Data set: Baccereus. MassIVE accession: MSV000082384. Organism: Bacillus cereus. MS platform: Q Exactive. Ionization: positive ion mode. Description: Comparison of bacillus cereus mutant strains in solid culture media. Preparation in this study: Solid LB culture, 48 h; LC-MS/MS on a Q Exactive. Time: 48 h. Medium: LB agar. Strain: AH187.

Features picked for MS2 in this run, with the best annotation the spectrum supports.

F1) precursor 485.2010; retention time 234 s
127.037 3 C4H8NaO3+
142.005 2
155.195 2
195.062 16
209.079 17 C9H14NaO4+
213.074 8 C8H14NaO5+
227.089 4 C9H16NaO5+
229.191 2
281.099 14 C12H18NaO6+
295.115 34 C13H20NaO6+ (loss of C8H14O5)
299.110 4 C12H20NaO7+ (loss of C9H14O4)
313.126 24 C13H22NaO7+ (loss of C8H12O4)
381.154 18 C19H25O8+ (loss of C2H9NaO3)
399.165 16 C19H27O9+ (loss of C2H7NaO2)
473.671 2
485.200 100 precursor
Annotation: Likely formula C21H34O11 ([M+Na]+, ion C21H34NaO11+). Class: Carboxylic acids and derivatives. Estimated probability 1.00.
Structure candidates for C21H34O11 [M+Na]+, most likely first: 0.20 COC(=O)CC(C)OC(=O)CC(C)OC(=O)CC(C)OC(=O)CC(C)OC(=O)CC(C)O (in silico); 0.80 none of these

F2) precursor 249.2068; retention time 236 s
97.101 7 C7H13+ (loss of C6H16O4)
115.112 100 C7H15O+ (loss of C6H14O3)
117.091 51 C6H13O2+ (loss of C7H16O2)
173.154 39 C10H21O2+ (loss of C3H8O2)
220.886 6
Annotation: Likely formula C13H28O4 ([M+H]+, ion C13H29O4+). Class: Organooxygen compounds. Estimated probability 0.99.
Structure candidates for C13H28O4 [M+H]+, most likely first: 0.30 Tri(propylene glycol) butyl ether, CCCCOCC(C)OCC(C)OCC(C)O; 0.08 2-[2-(2-butoxypropoxy)propoxy]propan-1-ol, CCCCOC(C)COC(C)COC(C)CO; 0.04 1-[1-(2-butoxypropoxy)propan-2-yloxy]propan-2-ol, CCCCOC(C)COCC(C)OCC(C)O; 0.58 none of these

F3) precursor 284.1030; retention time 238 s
162.055 6 C9H8NO2+ (loss of C6H6N2O)
163.059 10
167.061 6 C11H7N2+ (loss of C4H7NO3)
185.071 61 C11H9N2O+ (loss of C4H5NO2)
213.066 52 C12H9N2O2+ (loss of C3H5NO)
238.098 100 C14H12N3O+ (loss of CH2O2)
284.103 50 precursor
Annotation: Likely formula C15H13N3O3 ([M+H]+, ion C15H14N3O3+). Estimated probability 1.00.
Structure candidates for C15H13N3O3 [M+H]+, most likely first: 0.29 2-(9H-pyrido[3,4-b]indole-3-carbonylamino)propanoic acid, CC(NC(=O)c1cc2c(cn1)[nH]c1ccccc12)C(=O)O; 0.15 CC(NC(=O)c1nccc2c1[nH]c1ccccc12)C(=O)O (in silico); 0.56 none of these

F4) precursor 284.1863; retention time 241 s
76.040 78 C2H6NO2+
79.055 14 C6H7+
81.070 42 C6H9+
93.070 40 C7H9+ (loss of C8H17NO4)
95.086 39 C7H11+ (loss of C8H15NO4)
107.086 54 C8H11+ (loss of C7H15NO4)
109.101 71 C8H13+ (loss of C7H13NO4)
121.101 18 C9H13+ (loss of C6H13NO4)
123.117 43 C9H15+ (loss of C6H11NO4)
131.086 9 C10H11+ (loss of C5H15NO4)
147.117 16 C11H15+ (loss of C4H11NO4)
149.133 100 C11H17+ (loss of C4H9NO4)
163.148 35 C12H19+ (loss of C3H7NO4)
167.143 22 C11H19O+ (loss of C4H7NO3)
173.133 34 C13H17+ (loss of C2H9NO4)
185.071 21
191.143 47 C13H19O+ (loss of C2H7NO3)
209.154 19 C13H21O2+ (loss of C2H5NO2)
238.099 29
242.175 9 C13H24NO3+ (loss of C2H2O)
252.113 14
284.186 29 precursor
Annotation: The ion is C15H26NO4+. Estimated probability 1.00.

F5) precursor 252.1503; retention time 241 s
123.092 100 C7H11N2+ (loss of C9H7N)
130.065 80 C9H8N+ (loss of C7H10N2)
252.150 61 precursor
Annotation: Likely formula C16H17N3 ([M+H]+, ion C16H18N3+). Class: Indoles and derivatives. Estimated probability 0.99.

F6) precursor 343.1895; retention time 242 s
83.086 45 C6H11+
98.984 100 H4O4P+
101.096 53 C6H13O+
112.076 99
125.000 38 C2H6O4P+
129.102 8
143.011 85 C2H8O5P+
172.097 54
180.870 6
187.036 6 C4H12O6P+ (loss of C10H20O)
189.123 41
199.073 20 C6H16O5P+ (loss of C8H16O2)
243.100 89 C8H20O6P+ (loss of C6H12O)
255.251 20
256.087 9
Annotation: The ion is C14H32O7P+. Class: Organic phosphoric acids and derivatives. Estimated probability 0.99.

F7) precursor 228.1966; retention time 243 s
79.055 7 C6H7+ (loss of C7H19NO2)
81.070 47 C6H9+ (loss of C7H17NO2)
83.086 37 C6H11+ (loss of C7H15NO2)
93.070 13 C7H9+ (loss of C6H17NO2)
95.086 100 C7H11+ (loss of C6H15NO2)
97.065 11 C6H9O+ (loss of C7H17NO)
97.101 30 C7H13+ (loss of C6H13NO2)
105.070 10 C8H9+ (loss of C5H17NO2)
107.086 9 C8H11+ (loss of C5H15NO2)
109.101 68 C8H13+ (loss of C5H13NO2)
111.080 10 C7H11O+ (loss of C6H15NO)
119.086 17 C9H11+ (loss of C4H15NO2)
123.117 10 C9H15+ (loss of C4H11NO2)
133.101 24 C10H13+ (loss of C3H13NO2)
137.096 11
147.117 13 C11H15+ (loss of C2H11NO2)
149.133 8 C11H17+ (loss of C2H9NO2)
151.149 11 C11H19+ (loss of C2H7NO2)
175.148 77 C13H19+ (loss of 2 H2O + NH3)
193.159 27 C13H21O+ (loss of H2O + NH3)
211.170 9 C13H23O2+ (loss of NH3)
228.197 10 precursor
Annotation: The ion is C13H26NO2+. Class: Fatty Acyls. Estimated probability 1.00.

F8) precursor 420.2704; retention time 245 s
90.055 3
172.133 100 C9H18NO2+
200.128 30 C10H18NO3+
314.196 11 C16H28NO5+ (loss of C3H10N2O2)
357.239 2
403.245 2
Annotation: Tentative composition C19H38N3O7+. Estimated probability 0.77.

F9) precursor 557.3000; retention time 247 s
88.948 4
126.055 6 C6H8NO2+
166.086 6 C9H12NO2+
195.112 4 C10H15N2O2+
241.951 4
263.139 89 C14H19N2O3+
295.166 39 C15H23N2O4+
360.192 100 C19H26N3O4+ (loss of C10H15NO3)
Annotation: Likely formula C29H40N4O7 ([M+H]+, ion C29H41N4O7+). Estimated probability 0.99.

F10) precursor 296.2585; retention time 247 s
81.070 2
95.086 4
109.102 4
137.144 2
195.138 4
236.237 100 C16H30N+ (loss of C2H4O2)
236.261 3
237.221 17 C16H29O+ (loss of C2H5NO)
254.249 2
278.248 11 C18H32NO+ (loss of H2O)
296.259 9 precursor
Annotation: The ion is C18H34NO2+. Estimated probability 1.00.

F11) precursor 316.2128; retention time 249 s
81.070 18 C6H9+
83.086 7
88.039 34 C3H6NO2+
93.070 2
95.086 100 C7H11+
106.050 78 C3H8NO3+
109.101 11 C8H13+
130.050 3 C5H8NO3+ (loss of C11H22O2)
151.148 16
169.159 31 C11H21O+ (loss of C5H9NO4)
195.138 4
252.198 3
298.201 54 C16H28NO4+ (loss of H2O)
316.212 12 precursor
Annotation: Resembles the [M+H]+ spectrum of Ser-C11:0 (CCCCCCCCCCC(=O)NC(CO)C(=O)O, m/z 274.2013); the precursor differs by +C2H2O. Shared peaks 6, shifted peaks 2. That gives C16H29NO5 ([M+H]+). The formula is firmer than the structure.

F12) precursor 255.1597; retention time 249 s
95.086 5 C7H11+ (loss of C7H12O4)
107.086 2
109.101 16 C8H13+ (loss of C6H10O4)
111.081 3
125.096 4
135.081 4
137.096 6 C9H13O+ (loss of C5H10O3)
139.075 12 C8H11O2+ (loss of C6H12O2)
149.133 12 C11H17+ (loss of C3H6O4)
151.148 11 C11H19+ (loss of C3H4O4)
153.091 2
167.143 9 C11H19O+ (loss of C3H4O3)
175.148 2
191.143 4
193.159 4
195.138 100 C12H19O2+ (loss of C2H4O2)
255.159 9 precursor
Annotation: The ion is C14H23O4+. Estimated probability 0.99.

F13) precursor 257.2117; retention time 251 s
81.070 14 C6H9+ (loss of C9H20O3)
83.086 14 C6H11+ (loss of C9H18O3)
85.101 20 C6H13+ (loss of C9H16O3)
89.060 7
95.086 38 C7H11+ (loss of C8H18O3)
97.101 6 C7H13+ (loss of C8H16O3)
103.076 9 C5H11O2+ (loss of C10H18O)
109.101 30 C8H13+ (loss of C7H16O3)
117.091 2 C6H13O2+ (loss of C9H16O)
120.045 2
123.117 6 C9H15+ (loss of C6H14O3)
140.068 2
152.109 1
165.164 2 C12H21+ (loss of C3H8O3)
183.175 11 C12H23O+ (loss of C3H6O2)
195.136 1
197.145 3
201.185 13 C12H25O2+ (loss of C3H4O)
257.211 100 precursor
Annotation: The ion is C15H29O3+. Estimated probability 1.00.

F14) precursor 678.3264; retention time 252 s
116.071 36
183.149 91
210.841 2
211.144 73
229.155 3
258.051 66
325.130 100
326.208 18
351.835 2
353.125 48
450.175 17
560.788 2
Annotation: Unassigned.

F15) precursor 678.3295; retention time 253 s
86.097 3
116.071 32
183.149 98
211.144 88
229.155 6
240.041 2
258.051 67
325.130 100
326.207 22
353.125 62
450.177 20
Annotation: Unassigned.

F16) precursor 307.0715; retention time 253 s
205.076 11 C14H9N2+ (loss of C3H2O4)
229.061 16
233.071 12 C15H9N2O+ (loss of C2H2O3)
261.066 8 C16H9N2O2+ (loss of CH2O2)
279.077 100 C16H11N2O3+ (loss of CO)
307.071 92 precursor
Annotation: Likely formula C17H10N2O4 ([M+H]+, ion C17H11N2O4+). Estimated probability 0.85.
Structure candidates for C17H10N2O4 [M+H]+, most likely first: 0.11 O=C(O)c1cc2c([nH]c3ccccc32)c(C(=O)c2ccco2)n1 (in silico); 0.06 1-cyano-4-hydroxy-7-phenoxyisoquinoline-3-carboxylic acid, N#Cc1nc(C(=O)O)c(O)c2ccc(Oc3ccccc3)cc12; 0.05 O=C(O)c1cc(=O)c2ccc3c(ccc4c(=O)cc[nH]c43)c2[nH]1; 0.78 none of these

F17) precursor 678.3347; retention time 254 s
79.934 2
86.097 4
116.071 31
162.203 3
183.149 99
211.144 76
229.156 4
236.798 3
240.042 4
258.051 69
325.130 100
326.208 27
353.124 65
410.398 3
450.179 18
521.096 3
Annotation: No confident match or formula.

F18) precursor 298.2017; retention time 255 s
81.070 33 C6H9+
90.055 91 C3H8NO2+
93.070 22 C7H9+
95.086 23 C7H11+
107.086 20 C8H11+ (loss of C8H17NO4)
109.102 32 C8H13+ (loss of C8H15NO4)
121.102 11 C9H13+ (loss of C7H15NO4)
123.117 20 C9H15+ (loss of C7H13NO4)
124.031 6
131.086 9 C10H11+ (loss of C6H17NO4)
147.117 6 C11H15+ (loss of C5H13NO4)
149.133 100 C11H17+ (loss of C5H11NO4)
163.148 7 C12H19+ (loss of C4H9NO4)
167.143 24 C11H19O+ (loss of C5H9NO3)
173.133 23 C13H17+ (loss of C3H11NO4)
191.143 24 C13H19O+ (loss of C3H9NO3)
214.109 5
221.050 6
252.196 23 C15H26NO2+ (loss of CH2O2)
258.780 6
270.023 5
Annotation: The ion is C16H28NO4+. Estimated probability 0.99.

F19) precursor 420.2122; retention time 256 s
109.029 3
120.966 11
195.003 4 C3H9NaO6P+
257.211 32 C15H29O3+ (loss of C2H7NNaO4P)
297.203 2
359.160 23 C15H29NaO6P+ (loss of C2H7NO)
377.122 4
377.170 100 C15H31NaO7P+ (loss of C2H5N)
420.213 16 precursor
Annotation: Lipid LPE 12:0 (C17H36NO7P, [M+Na]+); chains and positions are not fixed. Estimated probability 0.92.

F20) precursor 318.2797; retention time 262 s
85.101 2 C6H13+
91.054 39 C7H7+
113.096 5 C7H13O+
183.175 8 C12H23O+ (loss of C9H13N)
226.217 25 C14H28NO+ (loss of C7H8)
265.863 1
318.279 100 precursor
Annotation: The ion is C21H36NO+. Estimated probability 1.00.

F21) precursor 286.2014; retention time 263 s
76.040 53 C2H6NO2+
81.070 23 C6H9+
83.086 11 C6H11+
93.070 4 C7H9+ (loss of C8H19NO4)
95.086 100 C7H11+ (loss of C8H17NO4)
105.070 4 C8H9+ (loss of C7H19NO4)
107.086 3
109.101 27 C8H13+ (loss of C7H15NO4)
119.086 9 C9H11+ (loss of C6H17NO4)
121.101 4
133.101 6 C10H13+ (loss of C5H15NO4)
135.117 4 C10H15+ (loss of C5H13NO4)
137.096 3
147.117 5 C11H15+ (loss of C4H13NO4)
151.148 23 C11H19+ (loss of C4H9NO4)
165.164 3
169.159 23 C11H21O+ (loss of C4H7NO3)
175.148 18 C13H19+ (loss of C2H9NO4)
193.159 9 C13H21O+ (loss of C2H7NO3)
222.186 7 C14H24NO+ (loss of CH2O2 + H2O)
268.191 19 C15H26NO3+ (loss of H2O)
286.202 30 precursor
Annotation: The ion is C15H28NO4+. Estimated probability 1.00.

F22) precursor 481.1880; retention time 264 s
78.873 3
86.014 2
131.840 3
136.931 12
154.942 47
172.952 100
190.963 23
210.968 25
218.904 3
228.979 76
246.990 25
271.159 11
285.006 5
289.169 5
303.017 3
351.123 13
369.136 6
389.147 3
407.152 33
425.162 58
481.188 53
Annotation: No annotation.

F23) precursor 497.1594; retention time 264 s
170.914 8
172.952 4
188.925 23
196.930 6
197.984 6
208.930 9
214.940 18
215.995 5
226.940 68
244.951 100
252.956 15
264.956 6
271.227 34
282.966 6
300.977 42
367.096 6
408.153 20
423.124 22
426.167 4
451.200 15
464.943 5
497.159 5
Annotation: Not annotated.

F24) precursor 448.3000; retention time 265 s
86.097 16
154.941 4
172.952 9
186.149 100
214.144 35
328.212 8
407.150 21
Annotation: Unknown.

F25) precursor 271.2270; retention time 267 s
81.070 14 C6H9+ (loss of C10H22O3)
83.086 16 C6H11+ (loss of C10H20O3)
85.065 1
85.101 12 C6H13+ (loss of C10H18O3)
89.060 3
95.086 19 C7H11+ (loss of C9H20O3)
97.101 17 C7H13+ (loss of C9H18O3)
103.075 2 C5H11O2+ (loss of C11H20O)
109.101 16 C8H13+ (loss of C8H18O3)
111.117 2 C8H15+ (loss of C8H16O3)
117.091 1
123.117 15 C9H15+ (loss of C7H16O3)
137.133 2 C10H17+ (loss of C6H14O3)
179.180 2 C13H23+ (loss of C3H8O3)
197.190 1 C13H25O+ (loss of C3H6O2)
215.201 11 C13H27O2+ (loss of C3H4O)
271.227 100 precursor
Annotation: The ion is C16H31O3+. Estimated probability 0.99.
